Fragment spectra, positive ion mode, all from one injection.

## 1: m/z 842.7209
• 91.0538 269 [C7H7+]
• 93.0696 294 [C7H9+]
• 95.0852 759 [C7H11+]
• 107.0853 259 [C8H11+]
• 109.1009 395 [C8H13+]
• 119.0854 330 [C9H11+]
• 121.1010 524 [C9H13+]
• 123.1168 285 [C9H15+]
• 133.1011 245 [C10H13+]
• 135.1167 366 [C10H15+]
• 147.1168 213 [C11H15+]
• 149.1322 235 [C11H17+]
• 161.1323 371 [C12H17+]
• 175.1483 239 [C13H19+]
• 285.2427 213 [C17H33O3+]
• 521.4561 346 [C33H61O4+]
• 545.4572 405 [C35H61O4+]
• 547.4718 699 [C35H63O4+]
• 549.4872 999 [C35H65O4+]
• 569.4566 350 [C37H61O4+]
• 571.4730 462 [C37H63O4+]
• 597.4862 380 [C39H65O4+]
Interpretation: Level 3: TG 50:5 | C53H92O6 | [M+NH4]+. Only the total of carbons and double bonds is known. Observed at 26.3 min.

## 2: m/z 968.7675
• 91.0539 428 [C7H7+]
• 93.0695 332 [C7H9+]
• 95.0851 308 [C7H11+]
• 105.0696 237 [C8H9+]
• 109.1009 257 [C8H13+]
• 117.0697 356 [C9H9+]
• 119.0854 348 [C9H11+]
• 121.1013 162 [C9H13+]
• 129.0693 198 [C10H9+]
• 131.0855 426 [C10H11+]
• 133.1010 216 [C10H13+]
• 143.0854 156 [C11H11+]
• 145.1016 269 [C11H13+]
• 147.1166 137 [C11H15+]
• 159.1172 170 [C12H15+]
• 161.1322 140 [C12H17+]
• 171.1162 190 [C13H15+]
• 201.1645 150 [C15H21+]
• 227.1800 143 [C17H23+]
• 293.2251 142 [C22H29+]
• 313.2748 176 [C22H35N+•]
• 623.5034 999 [C41H67O4+]
Interpretation: C63H98O6, seen as [M+NH4]+: TG 60:12. Only the total of carbons and double bonds is known. Observed at 26.4 min.

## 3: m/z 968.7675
• 313.3262 58
• 623.5530 999 [C46H71+]
• 624.3230 186
• 649.4989 51 [C46H65O2+]
• 695.4762 96
• 951.7479 166
• 952.6800 51
Interpretation: Likely formula C63H98O6 ([M+NH4]+, ion C63H102NO6+). Likely class: Glycerolipids. Observed at 26.4 min.

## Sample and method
Organism: Homo sapiens
Preparation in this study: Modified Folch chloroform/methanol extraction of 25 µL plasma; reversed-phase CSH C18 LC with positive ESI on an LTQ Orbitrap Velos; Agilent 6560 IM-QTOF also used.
This injection: method: LC-MS positive mode, Orbitrap Velos, CSH column; material: plasma; extract: modified Folch chloroform/methanol
Title: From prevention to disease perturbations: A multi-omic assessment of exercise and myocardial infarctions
